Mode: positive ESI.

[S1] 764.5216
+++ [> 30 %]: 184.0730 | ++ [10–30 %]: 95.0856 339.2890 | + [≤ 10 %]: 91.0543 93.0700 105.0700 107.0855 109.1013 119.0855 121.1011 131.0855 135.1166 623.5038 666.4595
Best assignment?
Assigned ions: 339.2890 C21H39O3+, 184.0730 C5H15NO4P+, 95.0856 C7H11+, 91.0543 C7H7+. Ion formula C43H75NO8P+; adduct and structure open. Class: Glycerophospholipids. It comes off at 2959 s.

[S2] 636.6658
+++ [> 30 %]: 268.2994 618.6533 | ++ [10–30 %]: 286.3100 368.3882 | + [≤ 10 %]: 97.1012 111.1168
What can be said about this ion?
Main product ions: 618.6533 C42H84NO+, 368.3882 C24H50NO+, 286.3100 C18H40NO+, 268.2994 C18H38N+. Likely formula C42H85NO2 ([M+H]+, ion C42H86NO2+). It comes off at 3978 s.
Chance of each structure for C42H85NO2 [M+H]+: 0.52 N-[(2S,3R)-3-hydroxyoctadecan-2-yl]tetracosanamide, CCCCCCCCCCCCCCCCCCCCCCCC(=O)NC(C)C(O)CCCCCCCCCCCCCCC | 0.05 N-(1-hydroxyoctadecan-2-yl)tetracosanamide, CCCCCCCCCCCCCCCCCCCCCCCC(=O)NC(CO)CCCCCCCCCCCCCCCC | 0.43 not listed

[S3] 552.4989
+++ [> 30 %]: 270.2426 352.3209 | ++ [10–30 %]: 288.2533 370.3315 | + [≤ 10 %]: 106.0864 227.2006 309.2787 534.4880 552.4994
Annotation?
Fragment formulas: 352.3209 C22H42NO2+, 288.2533 C16H34NO3+, 270.2426 C16H32NO2+. Likely formula C34H65NO4 ([M+H]+, ion C34H66NO4+). Class: Fatty Acyls. It comes off at 3026 s.
Chance of each structure for C34H65NO4 [M+H]+: 0.16 CCCCCCCCC=CCCCCCCCC(=O)OCCN(CCO)C(=O)CCCCCCCCCCC (in silico) | 0.03 CCCCCCCCC=CCCCCCCCC(=O)N(CCO)CCOC(=O)CCCCCCCCCCC (in silico) | 0.81 not listed

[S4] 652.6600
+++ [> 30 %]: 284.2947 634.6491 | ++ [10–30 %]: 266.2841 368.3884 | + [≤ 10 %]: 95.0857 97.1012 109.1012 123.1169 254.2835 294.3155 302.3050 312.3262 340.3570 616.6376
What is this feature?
C42H85NO3, seen as [M+H]+: Cer 42:0;O2. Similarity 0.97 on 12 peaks. It comes off at 3914 s.

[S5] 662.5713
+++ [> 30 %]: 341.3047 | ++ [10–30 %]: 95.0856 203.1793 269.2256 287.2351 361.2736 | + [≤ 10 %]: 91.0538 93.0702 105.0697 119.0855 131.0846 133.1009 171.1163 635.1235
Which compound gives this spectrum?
Main product ions: 341.3047 C21H41O3+, 269.2256 C20H29+, 203.1793 C15H23+, 95.0856 C7H11+. Tentative: DG 18:0_20:4 (C41H72O5, [M+NH4]+). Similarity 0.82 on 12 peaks. It comes off at 3608 s.

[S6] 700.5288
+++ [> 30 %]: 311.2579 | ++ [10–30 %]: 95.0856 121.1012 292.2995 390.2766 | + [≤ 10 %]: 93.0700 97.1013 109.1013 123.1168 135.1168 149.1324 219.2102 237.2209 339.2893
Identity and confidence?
[M+H]+ of PE O-34:3, C39H74NO7P. It comes off at 3219 s.

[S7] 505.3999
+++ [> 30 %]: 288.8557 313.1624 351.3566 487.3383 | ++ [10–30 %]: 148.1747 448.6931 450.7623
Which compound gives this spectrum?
No annotation. It comes off at 2917 s.

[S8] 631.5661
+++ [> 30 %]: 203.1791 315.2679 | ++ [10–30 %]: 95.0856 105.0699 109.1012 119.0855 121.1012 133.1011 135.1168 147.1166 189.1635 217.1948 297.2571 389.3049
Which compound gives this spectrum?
Fragments: 315.2679 C22H35O+, 297.2571 C22H33+, 217.1948 C16H25+, 203.1791 C15H23+, 133.1011 C10H13+, 121.1012 C9H13+. Ion formula C41H75O4+; adduct and structure open. It comes off at 3721 s.

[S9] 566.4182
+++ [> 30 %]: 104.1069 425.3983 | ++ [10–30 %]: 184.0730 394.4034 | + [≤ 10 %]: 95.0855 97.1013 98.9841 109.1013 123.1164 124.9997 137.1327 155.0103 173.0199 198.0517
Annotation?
Fragments: 425.3983 C27H53O3+, 104.1069 C5H14NO+. Ion formula C29H61NO7P+; adduct and structure open. Class: Glycerophospholipids. It comes off at 2580 s.

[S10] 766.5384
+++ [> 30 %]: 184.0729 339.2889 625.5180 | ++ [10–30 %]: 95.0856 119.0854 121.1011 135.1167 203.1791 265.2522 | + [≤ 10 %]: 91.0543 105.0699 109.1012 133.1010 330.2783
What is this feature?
Fragment formulas: 339.2889 C21H39O3+, 203.1791 C15H23+, 184.0729 C5H15NO4P+, 95.0856 C7H11+. Ion formula C43H77NO8P+; adduct and structure open. It comes off at 3136 s.

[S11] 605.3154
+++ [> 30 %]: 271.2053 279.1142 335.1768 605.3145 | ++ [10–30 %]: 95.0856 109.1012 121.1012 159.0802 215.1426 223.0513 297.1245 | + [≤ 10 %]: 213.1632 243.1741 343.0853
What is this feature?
Assigned ions: 335.1768 C19H28O3P+, 279.1142 C15H20O3P+, 271.2053 C19H27O+. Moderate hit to Bis (2,4-di-tert-butylphenyl) pentaerythritol diphosphite, CC(C)(C)c1ccc(OP2OCC3(CO2)COP(Oc2ccc(C(C)(C)C)cc2C(C)(C)C)OC3)c(C(C)(C)C)c1; C33H50O6P2 as [M+H]+. The formula is firmer than the structure. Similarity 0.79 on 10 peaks. It comes off at 3342 s.

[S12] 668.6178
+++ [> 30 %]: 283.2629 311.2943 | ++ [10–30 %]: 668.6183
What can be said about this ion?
Fragments: 311.2943 C20H39O2+, 283.2629 C18H35O2+. Tentative composition C41H82NO5+. It comes off at 3477 s.

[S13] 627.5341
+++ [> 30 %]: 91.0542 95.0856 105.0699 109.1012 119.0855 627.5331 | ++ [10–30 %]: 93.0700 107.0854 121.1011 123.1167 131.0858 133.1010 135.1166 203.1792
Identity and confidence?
Fragments: 109.1012 C8H13+, 105.0699 C8H9+, 95.0856 C7H11+, 91.0542 C7H7+. Likely formula C41H72O5 ([M+H-H2O]+, ion C41H71O4+). It comes off at 2699 s.

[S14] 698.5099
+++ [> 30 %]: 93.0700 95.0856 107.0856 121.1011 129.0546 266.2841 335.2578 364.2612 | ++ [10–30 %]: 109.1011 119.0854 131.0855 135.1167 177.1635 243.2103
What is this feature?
Ion formula C39H73NO7P+; adduct and structure open. It comes off at 3171 s.

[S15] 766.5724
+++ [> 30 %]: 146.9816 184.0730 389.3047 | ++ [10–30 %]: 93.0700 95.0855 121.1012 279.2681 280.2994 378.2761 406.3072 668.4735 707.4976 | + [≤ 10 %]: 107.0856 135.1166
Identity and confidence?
Ion formula C44H81NO7P+; adduct and structure open. It comes off at 3452 s.

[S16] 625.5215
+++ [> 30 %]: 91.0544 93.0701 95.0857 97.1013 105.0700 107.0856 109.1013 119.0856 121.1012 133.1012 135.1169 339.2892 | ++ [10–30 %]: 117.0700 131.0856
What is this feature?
Assigned ions: 121.1012 C9H13+, 95.0857 C7H11+. Ion formula C41H69O4+; adduct and structure open. It comes off at 3133 s.

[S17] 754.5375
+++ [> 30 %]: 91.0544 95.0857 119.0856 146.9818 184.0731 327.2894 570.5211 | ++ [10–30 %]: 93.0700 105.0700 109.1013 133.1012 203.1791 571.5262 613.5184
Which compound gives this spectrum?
Fragment formulas: 327.2894 C20H39O3+, 184.0731 C5H15NO4P+. Ion formula C42H77NO8P+; adduct and structure open. It comes off at 3215 s.

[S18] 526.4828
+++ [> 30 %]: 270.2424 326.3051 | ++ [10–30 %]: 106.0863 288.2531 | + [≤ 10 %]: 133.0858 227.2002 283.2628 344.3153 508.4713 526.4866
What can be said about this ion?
Assigned ions: 344.3153 C20H42NO3+, 326.3051 C20H40NO2+, 288.2531 C16H34NO3+, 270.2424 C16H32NO2+, 227.2002 C14H27O2+, 106.0863 C4H12NO2+. Ion formula C32H64NO4+; adduct and structure open. It comes off at 2976 s.

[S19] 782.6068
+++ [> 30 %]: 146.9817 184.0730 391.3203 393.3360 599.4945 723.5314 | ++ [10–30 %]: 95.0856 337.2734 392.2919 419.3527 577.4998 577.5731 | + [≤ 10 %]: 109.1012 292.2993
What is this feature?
Fragment formulas: 393.3360 C25H45O3+, 184.0730 C5H15NO4P+. Ion formula C45H85NO7P+; adduct and structure open. Class: Glycerophospholipids. It comes off at 3646 s.

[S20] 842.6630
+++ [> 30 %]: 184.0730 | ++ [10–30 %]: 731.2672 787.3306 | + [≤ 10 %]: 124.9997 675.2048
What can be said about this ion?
Lipid: PC 40:2 (C48H92NO8P, [M+H]+). It comes off at 3697 s.

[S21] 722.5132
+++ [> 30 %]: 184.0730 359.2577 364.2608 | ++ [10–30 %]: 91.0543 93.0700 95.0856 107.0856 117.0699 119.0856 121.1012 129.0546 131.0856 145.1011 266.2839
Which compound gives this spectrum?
Main product ions: 364.2608 C18H39NO4P+, 359.2577 C23H35O3+, 266.2839 C18H36N+, 184.0730 C5H15NO4P+, 131.0856 C10H11+, 119.0856 C9H11+. Ion formula C41H73NO7P+; adduct and structure open. It comes off at 3076 s.

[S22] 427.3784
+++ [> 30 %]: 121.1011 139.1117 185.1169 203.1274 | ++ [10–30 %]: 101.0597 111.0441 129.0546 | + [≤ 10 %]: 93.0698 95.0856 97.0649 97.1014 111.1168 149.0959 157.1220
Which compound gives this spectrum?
Likely formula C26H50O4 ([M+H]+, ion C26H51O4+). It comes off at 2645 s.
Chance of each structure for C26H50O4 [M+H]+: 0.22 bis (2ethylhexyl) sebacate, CCCCC(CC)COC(=O)CCCCCCCCC(=O)OCC(CC)CCCC | 0.09 Dioctyl sebacate, CCCCCCCCOC(=O)CCCCCCCCC(=O)OCCCCCCCC | 0.69 not listed

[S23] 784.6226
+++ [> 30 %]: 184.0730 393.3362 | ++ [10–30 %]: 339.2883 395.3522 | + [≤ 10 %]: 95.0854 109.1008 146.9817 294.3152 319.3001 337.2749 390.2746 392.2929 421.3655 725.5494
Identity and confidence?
Fragments: 393.3362 C25H45O3+, 184.0730 C5H15NO4P+. Ion formula C45H87NO7P+; adduct and structure open. It comes off at 3795 s.

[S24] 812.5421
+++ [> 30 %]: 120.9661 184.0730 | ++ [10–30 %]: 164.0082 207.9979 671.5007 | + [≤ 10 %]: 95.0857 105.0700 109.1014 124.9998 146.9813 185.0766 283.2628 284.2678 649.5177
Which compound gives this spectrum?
Fragments: 671.5007 C38H72O7P+, 184.0730 C5H15NO4P+, 95.0857 C7H11+. Likely formula C44H78NO10P ([M+H]+, ion C44H79NO10P+). It comes off at 3082 s.

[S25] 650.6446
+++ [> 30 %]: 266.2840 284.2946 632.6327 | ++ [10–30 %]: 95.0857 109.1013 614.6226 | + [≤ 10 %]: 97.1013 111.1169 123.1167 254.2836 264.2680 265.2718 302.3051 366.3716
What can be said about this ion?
Fragments: 632.6327 C42H82NO2+, 284.2946 C18H38NO+. Likely formula C42H83NO3 ([M+H]+, ion C42H84NO3+). Class: Sphingolipids. It comes off at 3809 s.

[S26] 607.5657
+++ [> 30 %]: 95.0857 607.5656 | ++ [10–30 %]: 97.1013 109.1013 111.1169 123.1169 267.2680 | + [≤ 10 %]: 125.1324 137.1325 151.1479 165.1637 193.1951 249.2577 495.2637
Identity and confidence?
Fragments: 267.2680 C18H35O+, 123.1169 C9H15+, 111.1169 C8H15+, 109.1013 C8H13+, 97.1013 C7H13+, 95.0857 C7H11+. Ion formula C39H75O4+; adduct and structure open. Class: Glycerolipids. It comes off at 3846 s.

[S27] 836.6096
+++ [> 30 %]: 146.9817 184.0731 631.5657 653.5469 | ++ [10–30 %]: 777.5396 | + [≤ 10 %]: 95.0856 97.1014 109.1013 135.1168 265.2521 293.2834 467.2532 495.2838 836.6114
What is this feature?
Assigned ions: 777.5396 C43H79NaO8P+, 467.2532 C23H41NaO6P+, 146.9817 C2H5NaO4P+. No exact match. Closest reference: PC 34:1 ([M+Na]+ 782.5670), shifted by +54.0470 (+C4H6). Likely C46H88NO8P, observed as [M+Na]+. The formula is firmer than the structure. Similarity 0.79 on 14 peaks. It comes off at 3501 s.

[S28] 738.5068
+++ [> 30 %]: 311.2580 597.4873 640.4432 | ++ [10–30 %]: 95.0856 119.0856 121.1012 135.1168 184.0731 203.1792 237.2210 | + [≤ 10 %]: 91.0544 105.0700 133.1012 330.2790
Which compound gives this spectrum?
Main product ions: 311.2580 C19H35O3+, 184.0731 C5H15NO4P+. Ion formula C41H73NO8P+; adduct and structure open. Class: Glycerophospholipids. It comes off at 2857 s.

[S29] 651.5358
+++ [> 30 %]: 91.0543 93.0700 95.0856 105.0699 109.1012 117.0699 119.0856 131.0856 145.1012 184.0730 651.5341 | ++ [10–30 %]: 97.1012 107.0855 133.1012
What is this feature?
Assigned ions: 131.0856 C10H11+, 119.0856 C9H11+, 109.1012 C8H13+, 95.0856 C7H11+, 93.0700 C7H9+, 91.0543 C7H7+. The ion is best explained as C43H71O4+. It comes off at 2726 s.

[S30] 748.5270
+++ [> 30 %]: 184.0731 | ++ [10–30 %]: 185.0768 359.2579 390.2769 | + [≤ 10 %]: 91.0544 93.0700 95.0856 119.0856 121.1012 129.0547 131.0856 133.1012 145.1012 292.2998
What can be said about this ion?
Fragment formulas: 390.2769 C20H41NO4P+, 359.2579 C23H35O3+, 292.2998 C20H38N+, 184.0731 C5H15NO4P+. Ion formula C43H75NO7P+; adduct and structure open. It comes off at 3104 s.

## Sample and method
Organism: Homo sapiens
Acquired on: LTQ Orbitrap Velos
Study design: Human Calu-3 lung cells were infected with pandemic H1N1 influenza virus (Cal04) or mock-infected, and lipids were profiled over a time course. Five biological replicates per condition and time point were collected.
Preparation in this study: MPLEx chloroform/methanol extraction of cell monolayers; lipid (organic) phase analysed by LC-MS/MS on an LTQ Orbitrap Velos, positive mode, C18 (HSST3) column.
Time: 0 h
Strain: Calu-3
Extract: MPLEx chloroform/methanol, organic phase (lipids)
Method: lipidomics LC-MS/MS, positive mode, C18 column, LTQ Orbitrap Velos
Material: cultured lung cells, lipid extract
Treatment: pandemic H1N1 influenza virus (Cal04)
Study: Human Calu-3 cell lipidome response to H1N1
Tags: omics, lipidomics, H7N9
Accession: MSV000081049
